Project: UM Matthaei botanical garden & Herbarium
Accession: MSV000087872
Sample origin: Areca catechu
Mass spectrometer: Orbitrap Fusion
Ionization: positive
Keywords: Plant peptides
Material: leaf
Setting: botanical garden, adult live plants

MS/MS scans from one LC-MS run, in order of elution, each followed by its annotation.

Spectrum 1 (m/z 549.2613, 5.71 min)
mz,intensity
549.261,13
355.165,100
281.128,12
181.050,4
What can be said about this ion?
Not annotated.

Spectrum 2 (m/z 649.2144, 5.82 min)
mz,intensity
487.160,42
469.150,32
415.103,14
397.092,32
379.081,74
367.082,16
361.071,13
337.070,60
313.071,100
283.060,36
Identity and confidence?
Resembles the [M+H]+ spectrum of Vitexin 2''-O-beta-D-glucoside (O=c1cc(-c2ccc(O)cc2)oc2c(C3OC(CO)C(O)C(O)C3OC3OC(CO)C(O)C(O)C3O)c(O)cc(O)c12, m/z 595.1657); the precursor differs by +C4H6. (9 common, 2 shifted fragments) So [M+H]+ of C31H36O15. The formula is firmer than the structure.
Assigned peaks: 283.060 = C16H11O5+; 313.071 = C17H13O6+; 337.070 = C19H13O6+; 367.082 = C20H15O7+; 379.081 = C21H15O7+; 397.092 = C21H17O8+; 415.103 = C21H19O9+; 469.150 = C25H25O9+; 487.160 = C25H27O10+

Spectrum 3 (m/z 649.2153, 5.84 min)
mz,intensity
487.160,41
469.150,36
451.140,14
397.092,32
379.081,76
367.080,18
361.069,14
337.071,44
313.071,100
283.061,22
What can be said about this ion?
Likely formula C31H36O15 ([M+H]+, ion C31H37O15+). (p = 0.76).
Assigned peaks: 283.061 = C16H11O5+; 313.071 = C17H13O6+; 337.071 = C19H13O6+; 379.081 = C21H15O7+; 397.092 = C21H17O8+; 451.140 = C25H23O8+; 469.150 = C25H25O9+; 487.160 = C25H27O10+

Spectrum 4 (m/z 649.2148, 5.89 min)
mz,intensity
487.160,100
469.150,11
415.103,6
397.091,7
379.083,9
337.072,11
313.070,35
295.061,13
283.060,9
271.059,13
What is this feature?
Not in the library, but it fragments like Meloside A (O=c1cc(-c2ccc(O)cc2)oc2cc(O)c(C3OC(CO)C(O)C(O)C3OC3OC(CO)C(O)C(O)C3O)c(O)c12) offset by +54.0470 = +C4H6. (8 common, 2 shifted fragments) Ion C31H37O15+, neutral C31H36O15. The scaffold is a hypothesis.
Assigned peaks: 283.060 = C16H11O5+; 295.061 = C17H11O5+; 313.070 = C17H13O6+; 337.072 = C19H13O6+; 415.103 = C21H19O9+; 469.150 = C25H25O9+; 487.160 = C25H27O10+

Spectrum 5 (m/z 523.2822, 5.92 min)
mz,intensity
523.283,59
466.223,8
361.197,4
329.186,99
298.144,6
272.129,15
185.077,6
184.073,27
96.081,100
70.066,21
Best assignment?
No annotation.

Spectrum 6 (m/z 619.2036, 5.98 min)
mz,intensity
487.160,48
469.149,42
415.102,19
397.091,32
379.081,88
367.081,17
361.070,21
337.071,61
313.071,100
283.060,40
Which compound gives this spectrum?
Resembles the [M+H]+ spectrum of Isovitexin 2''-O-arabinoside (O=c1cc(-c2ccc(O)cc2)oc2cc(O)c(C3OC(CO)C(O)C(O)C3OC3OCC(O)C(O)C3O)c(O)c12, m/z 565.1552); the precursor differs by +C4H6. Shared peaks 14, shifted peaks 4. Formula C30H34O14, [M+H]+. The scaffold is a hypothesis.
Assigned peaks: 283.060 = C16H11O5+; 313.071 = C17H13O6+; 337.071 = C19H13O6+; 367.081 = C20H15O7+; 379.081 = C21H15O7+; 397.091 = C21H17O8+; 415.102 = C21H19O9+; 469.149 = C25H25O9+; 487.160 = C25H27O10+

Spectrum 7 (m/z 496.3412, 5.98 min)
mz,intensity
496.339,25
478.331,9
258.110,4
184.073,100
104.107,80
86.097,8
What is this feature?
Level 3: LPC 16:0 | C24H50NO7P | [M+H]+.
Assigned peaks: 86.097 = C5H12N+; 104.107 = C5H14NO+; 184.073 = C5H15NO4P+; 258.110 = C8H21NO6P+; 478.331 = C24H49NO6P+ (loss of H2O); 496.339 = precursor

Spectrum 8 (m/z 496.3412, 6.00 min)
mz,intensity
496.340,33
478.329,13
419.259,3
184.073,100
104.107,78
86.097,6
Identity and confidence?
Lipid: LPC 16:0 (C24H50NO7P, [M+H]+).
Assigned peaks: 86.097 = C5H12N+; 104.107 = C5H14NO+; 184.073 = C5H15NO4P+; 478.329 = C24H49NO6P+ (loss of H2O); 496.340 = precursor
